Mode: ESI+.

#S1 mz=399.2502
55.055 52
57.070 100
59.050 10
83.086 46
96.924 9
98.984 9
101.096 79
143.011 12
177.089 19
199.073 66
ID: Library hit: Tri(butoxyethyl)phosphate; C18H39O7P; [M+H]+; C(COP(=O)(OCCOCCCC)OCCOCCCC)OCCCC. Eluted at 9.8 min.
Peak assignments: m/z 55.055 C4H7+; m/z 57.070 C4H9+; m/z 59.050 C3H7O+; m/z 83.086 C6H11+; m/z 98.984 H4O4P+; m/z 101.096 C6H13O+; m/z 143.011 C2H8O5P+; m/z 199.073 C6H16O5P+

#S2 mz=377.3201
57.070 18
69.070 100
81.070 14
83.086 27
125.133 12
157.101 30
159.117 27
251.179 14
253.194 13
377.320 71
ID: Composition C28H41+; not identified further. Eluted at 8.7 min.
Peak assignments: m/z 57.070 C4H9+; m/z 69.070 C5H9+; m/z 81.070 C6H9+; m/z 83.086 C6H11+; m/z 125.133 C9H17+; m/z 157.101 C12H13+; m/z 159.117 C12H15+; m/z 251.179 C19H23+; m/z 253.194 C19H25+; m/z 377.320 C28H41+ (precursor)

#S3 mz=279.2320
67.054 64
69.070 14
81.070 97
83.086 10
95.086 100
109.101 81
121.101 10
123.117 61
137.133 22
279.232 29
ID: Composition C18H31O2+; not identified further. Likely class: Fatty Acyls. Eluted at 7.4 min.
Peak assignments: m/z 67.054 C5H7+; m/z 69.070 C5H9+; m/z 81.070 C6H9+; m/z 83.086 C6H11+; m/z 95.086 C7H11+; m/z 109.101 C8H13+; m/z 121.101 C9H13+; m/z 123.117 C9H15+; m/z 137.133 C10H17+; m/z 279.232 C18H31O2+ (precursor)

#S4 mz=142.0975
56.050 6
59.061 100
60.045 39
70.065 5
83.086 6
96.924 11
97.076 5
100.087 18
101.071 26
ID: Ion C6H12N3O+, likely [M+H]+ of C6H11N3O; structure open. Likely class: Carboxylic acids and derivatives. Eluted at 9.8 min.
Peak assignments: m/z 56.050 C3H6N+ (C3H6N2O lost); m/z 59.061 C2H7N2+ (C4H5NO lost); m/z 60.045 C2H6NO+ (C4H6N2 lost); m/z 70.065 C4H8N+ (C2H4N2O lost); m/z 97.076 C5H9N2+ (CH3NO lost); m/z 100.087 C4H10N3+ (C2H2O lost); m/z 101.071 C4H9N2O+ (C2H3N lost)

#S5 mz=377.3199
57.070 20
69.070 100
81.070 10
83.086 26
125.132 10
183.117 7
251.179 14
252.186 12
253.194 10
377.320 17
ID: Composition C28H41+; not identified further. Eluted at 9.1 min.
Peak assignments: m/z 57.070 C4H9+; m/z 69.070 C5H9+; m/z 81.070 C6H9+; m/z 83.086 C6H11+; m/z 125.132 C9H17+; m/z 183.117 C14H15+; m/z 251.179 C19H23+; m/z 253.194 C19H25+; m/z 377.320 C28H41+ (precursor)

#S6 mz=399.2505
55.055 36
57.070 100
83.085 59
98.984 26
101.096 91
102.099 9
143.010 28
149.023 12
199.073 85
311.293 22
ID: Level 2: Tri(butoxyethyl)phosphate | C18H39O7P | [M+H]+ | O(CCCC)CCOP(=O)(OCCOCCCC)OCCOCCCC. Eluted at 9.5 min.
Peak assignments: m/z 55.055 C4H7+; m/z 57.070 C4H9+; m/z 83.085 C6H11+; m/z 98.984 H4O4P+; m/z 101.096 C6H13O+; m/z 143.010 C2H8O5P+; m/z 199.073 C6H16O5P+

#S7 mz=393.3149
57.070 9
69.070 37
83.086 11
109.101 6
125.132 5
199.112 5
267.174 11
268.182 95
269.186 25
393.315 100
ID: Composition C28H41O+; not identified further. Eluted at 9.5 min.
Peak assignments: m/z 57.070 C4H9+; m/z 69.070 C5H9+; m/z 83.086 C6H11+; m/z 109.101 C8H13+; m/z 125.132 C9H17+; m/z 199.112 C14H15O+; m/z 267.174 C19H23O+; m/z 268.182 C19H24O+•; m/z 393.315 C28H41O+ (precursor)

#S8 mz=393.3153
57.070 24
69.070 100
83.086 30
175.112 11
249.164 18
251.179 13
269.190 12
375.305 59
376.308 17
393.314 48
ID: Composition C28H41O+; not identified further. Eluted at 8.0 min.
Peak assignments: m/z 57.070 C4H9+; m/z 69.070 C5H9+; m/z 83.086 C6H11+; m/z 175.112 C12H15O+; m/z 249.164 C19H21+; m/z 251.179 C19H23+; m/z 269.190 C19H25O+; m/z 375.305 C28H39+ (H2O lost); m/z 393.314 C28H41O+ (precursor)

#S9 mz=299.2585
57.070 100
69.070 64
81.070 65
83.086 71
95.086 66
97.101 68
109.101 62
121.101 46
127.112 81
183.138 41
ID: Composition C18H35O3+; not identified further. Likely class: Fatty Acyls. Eluted at 7.0 min.
Peak assignments: m/z 57.070 C4H9+; m/z 69.070 C5H9+; m/z 81.070 C6H9+; m/z 83.086 C6H11+; m/z 95.086 C7H11+; m/z 97.101 C7H13+; m/z 109.101 C8H13+; m/z 121.101 C9H13+; m/z 127.112 C8H15O+; m/z 183.138 C11H19O2+

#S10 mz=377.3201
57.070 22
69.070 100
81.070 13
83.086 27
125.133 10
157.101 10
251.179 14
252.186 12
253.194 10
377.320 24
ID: Composition C28H41+; not identified further. Eluted at 7.7 min.
Peak assignments: m/z 57.070 C4H9+; m/z 69.070 C5H9+; m/z 81.070 C6H9+; m/z 83.086 C6H11+; m/z 125.133 C9H17+; m/z 157.101 C12H13+; m/z 251.179 C19H23+; m/z 253.194 C19H25+; m/z 377.320 C28H41+ (precursor)

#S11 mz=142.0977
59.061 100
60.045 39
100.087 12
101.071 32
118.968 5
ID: Composition C6H12N3O+; not identified further. Eluted at 8.7 min.
Peak assignments: m/z 59.061 C2H7N2+ (C4H5NO lost); m/z 60.045 C2H6NO+ (C4H6N2 lost); m/z 100.087 C4H10N3+ (C2H2O lost); m/z 101.071 C4H9N2O+ (C2H3N lost)

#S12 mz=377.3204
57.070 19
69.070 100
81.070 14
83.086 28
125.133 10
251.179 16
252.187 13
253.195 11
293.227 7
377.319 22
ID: Composition C28H41+; not identified further. Eluted at 7.3 min.
Peak assignments: m/z 57.070 C4H9+; m/z 69.070 C5H9+; m/z 81.070 C6H9+; m/z 83.086 C6H11+; m/z 125.133 C9H17+; m/z 251.179 C19H23+; m/z 252.187 C19H24+•; m/z 253.195 C19H25+; m/z 293.227 C22H29+ (C6H12 lost); m/z 377.319 C28H41+ (precursor)

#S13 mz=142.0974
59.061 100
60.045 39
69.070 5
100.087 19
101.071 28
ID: Ion C6H12N3O+, likely [M+H]+ of C6H11N3O; structure open. Likely class: Carboxylic acids and derivatives. Eluted at 9.1 min.
Peak assignments: m/z 59.061 C2H7N2+ (C4H5NO lost); m/z 60.045 C2H6NO+ (C4H6N2 lost); m/z 69.070 C5H9+ (CH3N3O lost); m/z 100.087 C4H10N3+ (C2H2O lost); m/z 101.071 C4H9N2O+ (C2H3N lost)

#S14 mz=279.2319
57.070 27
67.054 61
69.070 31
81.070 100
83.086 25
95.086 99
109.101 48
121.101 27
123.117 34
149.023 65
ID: Composition C18H31O2+; not identified further. Likely class: Fatty Acyls. Eluted at 7.1 min.
Peak assignments: m/z 57.070 C4H9+; m/z 67.054 C5H7+; m/z 69.070 C5H9+; m/z 81.070 C6H9+; m/z 83.086 C6H11+; m/z 95.086 C7H11+; m/z 109.101 C8H13+; m/z 121.101 C9H13+; m/z 123.117 C9H15+

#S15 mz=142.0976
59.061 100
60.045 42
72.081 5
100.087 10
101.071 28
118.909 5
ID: Ion C6H12N3O+, likely [M+H]+ of C6H11N3O; structure open. Eluted at 9.5 min.
Peak assignments: m/z 59.061 C2H7N2+ (C4H5NO lost); m/z 60.045 C2H6NO+ (C4H6N2 lost); m/z 72.081 C4H10N+ (C2H2N2O lost); m/z 100.087 C4H10N3+ (C2H2O lost); m/z 101.071 C4H9N2O+ (C2H3N lost)

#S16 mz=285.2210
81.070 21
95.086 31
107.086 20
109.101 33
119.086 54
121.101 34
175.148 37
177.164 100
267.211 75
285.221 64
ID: Composition C20H29O+; not identified further. Eluted at 7.7 min.
Peak assignments: m/z 81.070 C6H9+; m/z 95.086 C7H11+; m/z 107.086 C8H11+; m/z 109.101 C8H13+; m/z 119.086 C9H11+; m/z 121.101 C9H13+; m/z 175.148 C13H19+; m/z 177.164 C13H21+; m/z 267.211 C20H27+ (H2O lost); m/z 285.221 C20H29O+ (precursor)

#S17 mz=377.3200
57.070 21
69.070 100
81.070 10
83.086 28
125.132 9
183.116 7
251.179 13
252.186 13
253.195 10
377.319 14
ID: Composition C28H41+; not identified further. Eluted at 9.6 min.
Peak assignments: m/z 57.070 C4H9+; m/z 69.070 C5H9+; m/z 81.070 C6H9+; m/z 83.086 C6H11+; m/z 125.132 C9H17+; m/z 183.116 C14H15+; m/z 251.179 C19H23+; m/z 252.186 C19H24+•; m/z 253.195 C19H25+; m/z 377.319 C28H41+ (precursor)

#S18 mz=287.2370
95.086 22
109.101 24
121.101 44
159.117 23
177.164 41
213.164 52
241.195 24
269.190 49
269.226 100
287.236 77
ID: Composition C20H31O+; not identified further. Eluted at 8.0 min.
Peak assignments: m/z 95.086 C7H11+; m/z 109.101 C8H13+; m/z 121.101 C9H13+; m/z 159.117 C12H15+; m/z 177.164 C13H21+; m/z 213.164 C16H21+ (C4H10O lost); m/z 241.195 C18H25+ (C2H6O lost); m/z 269.226 C20H29+ (H2O lost); m/z 287.236 C20H31O+ (precursor)

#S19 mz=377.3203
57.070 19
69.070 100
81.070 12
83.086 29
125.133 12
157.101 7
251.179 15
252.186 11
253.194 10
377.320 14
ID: Composition C28H41+; not identified further. Likely class: Steroids and steroid derivatives. Eluted at 8.3 min.
Peak assignments: m/z 57.070 C4H9+; m/z 69.070 C5H9+; m/z 81.070 C6H9+; m/z 83.086 C6H11+; m/z 125.133 C9H17+; m/z 157.101 C12H13+; m/z 251.179 C19H23+; m/z 377.320 C28H41+ (precursor)

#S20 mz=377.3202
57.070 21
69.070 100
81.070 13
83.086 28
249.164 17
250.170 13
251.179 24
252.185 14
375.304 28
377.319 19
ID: Composition C28H41+; not identified further. Eluted at 7.5 min.
Peak assignments: m/z 57.070 C4H9+; m/z 69.070 C5H9+; m/z 81.070 C6H9+; m/z 83.086 C6H11+; m/z 249.164 C19H21+; m/z 251.179 C19H23+; m/z 377.319 C28H41+ (precursor)

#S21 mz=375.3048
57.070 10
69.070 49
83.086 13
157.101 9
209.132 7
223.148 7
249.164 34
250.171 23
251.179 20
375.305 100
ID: Composition C28H39+; not identified further. Eluted at 7.9 min.
Peak assignments: m/z 57.070 C4H9+; m/z 69.070 C5H9+; m/z 83.086 C6H11+; m/z 157.101 C12H13+; m/z 209.132 C16H17+; m/z 223.148 C17H19+; m/z 249.164 C19H21+; m/z 251.179 C19H23+; m/z 375.305 C28H39+ (precursor)

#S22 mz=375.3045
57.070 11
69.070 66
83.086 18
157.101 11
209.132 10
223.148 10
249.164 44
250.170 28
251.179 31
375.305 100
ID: Composition C28H39+; not identified further. Eluted at 8.5 min.
Peak assignments: m/z 57.070 C4H9+; m/z 69.070 C5H9+; m/z 83.086 C6H11+; m/z 157.101 C12H13+; m/z 209.132 C16H17+; m/z 223.148 C17H19+; m/z 249.164 C19H21+; m/z 251.179 C19H23+; m/z 375.305 C28H39+ (precursor)

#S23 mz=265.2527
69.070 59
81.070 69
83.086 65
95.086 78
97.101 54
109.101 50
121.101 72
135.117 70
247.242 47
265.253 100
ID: Composition C18H33O+; not identified further. Likely class: Fatty Acyls. Eluted at 8.0 min.
Peak assignments: m/z 69.070 C5H9+; m/z 81.070 C6H9+; m/z 83.086 C6H11+; m/z 95.086 C7H11+; m/z 97.101 C7H13+; m/z 109.101 C8H13+; m/z 121.101 C9H13+; m/z 135.117 C10H15+; m/z 247.242 C18H31+ (H2O lost); m/z 265.253 C18H33O+ (precursor)

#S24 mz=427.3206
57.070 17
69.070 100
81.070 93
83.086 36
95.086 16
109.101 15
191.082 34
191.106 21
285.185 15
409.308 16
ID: Composition C28H43O3+; not identified further. Eluted at 8.5 min.
Peak assignments: m/z 57.070 C4H9+; m/z 69.070 C5H9+; m/z 81.070 C6H9+; m/z 83.086 C6H11+; m/z 95.086 C7H11+; m/z 109.101 C8H13+; m/z 191.106 C12H15O2+; m/z 285.185 C19H25O2+

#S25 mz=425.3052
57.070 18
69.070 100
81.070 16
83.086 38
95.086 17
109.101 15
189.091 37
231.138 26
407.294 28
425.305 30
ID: Composition C28H41O3+; not identified further. Eluted at 7.7 min.
Peak assignments: m/z 57.070 C4H9+; m/z 69.070 C5H9+; m/z 81.070 C6H9+; m/z 83.086 C6H11+; m/z 95.086 C7H11+; m/z 109.101 C8H13+; m/z 189.091 C12H13O2+; m/z 231.138 C15H19O2+; m/z 407.294 C28H39O2+ (H2O lost); m/z 425.305 C28H41O3+ (precursor)

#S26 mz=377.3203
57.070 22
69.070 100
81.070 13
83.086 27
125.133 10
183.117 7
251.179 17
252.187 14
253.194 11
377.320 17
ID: Composition C28H41+; not identified further. Likely class: Steroids and steroid derivatives. Eluted at 9.4 min.
Peak assignments: m/z 57.070 C4H9+; m/z 69.070 C5H9+; m/z 81.070 C6H9+; m/z 83.086 C6H11+; m/z 125.133 C9H17+; m/z 183.117 C14H15+; m/z 251.179 C19H23+; m/z 252.187 C19H24+•; m/z 253.194 C19H25+; m/z 377.320 C28H41+ (precursor)

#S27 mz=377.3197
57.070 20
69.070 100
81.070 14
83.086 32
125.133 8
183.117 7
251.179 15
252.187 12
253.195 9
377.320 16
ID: Composition C28H41+; not identified further. Eluted at 9.8 min.
Peak assignments: m/z 57.070 C4H9+; m/z 69.070 C5H9+; m/z 81.070 C6H9+; m/z 83.086 C6H11+; m/z 125.133 C9H17+; m/z 183.117 C14H15+; m/z 251.179 C19H23+; m/z 252.187 C19H24+•; m/z 253.195 C19H25+; m/z 377.320 C28H41+ (precursor)

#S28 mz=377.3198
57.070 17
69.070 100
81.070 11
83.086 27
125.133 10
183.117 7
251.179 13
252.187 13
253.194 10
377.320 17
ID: Composition C28H41+; not identified further. Eluted at 8.9 min.
Peak assignments: m/z 57.070 C4H9+; m/z 69.070 C5H9+; m/z 81.070 C6H9+; m/z 83.086 C6H11+; m/z 125.133 C9H17+; m/z 183.117 C14H15+; m/z 251.179 C19H23+; m/z 252.187 C19H24+•; m/z 253.194 C19H25+; m/z 377.320 C28H41+ (precursor)

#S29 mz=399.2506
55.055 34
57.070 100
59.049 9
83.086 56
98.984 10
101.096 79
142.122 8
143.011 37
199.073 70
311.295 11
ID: [M+H]+ of Tri(butoxyethyl)phosphate (C18H39O7P); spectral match. CCCCOCCOP(=O)(OCCOCCCC)OCCOCCCC. Eluted at 10.0 min.
Peak assignments: m/z 55.055 C4H7+; m/z 57.070 C4H9+; m/z 59.049 C3H7O+; m/z 83.086 C6H11+; m/z 98.984 H4O4P+; m/z 101.096 C6H13O+; m/z 143.011 C2H8O5P+; m/z 199.073 C6H16O5P+

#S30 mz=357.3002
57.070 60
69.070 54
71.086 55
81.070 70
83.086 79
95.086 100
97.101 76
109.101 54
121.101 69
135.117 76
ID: Lipid MG 18:1 (C21H40O4, [M+H]+); chains and positions are not fixed. Eluted at 8.1 min.
Peak assignments: m/z 57.070 C4H9+; m/z 69.070 C5H9+; m/z 71.086 C5H11+; m/z 81.070 C6H9+; m/z 83.086 C6H11+; m/z 95.086 C7H11+; m/z 97.101 C7H13+; m/z 109.101 C8H13+; m/z 121.101 C9H13+; m/z 135.117 C10H15+

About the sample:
Listed for the study as a whole: Alternaria sp. CIGOM4, Penicillium echinulatum CONTIG4, Biatriospora sp. CIGOM2, Penicillium sp. CIGOM10
Mass spectrometer: Q Exactive Plus
Study design: Fungal strains isolated from deep-sea sediments of the Gulf of Mexico were grown on rice medium under different temperature, light and salinity conditions (OSMAC) to explore their chemistry and antimicrobial potential. Extracts were profiled by LC-MS/MS and molecular networking.
Material: rice culture organic extract
Title: CIGOM SELECTED 15 g 20210726 MASSIVE
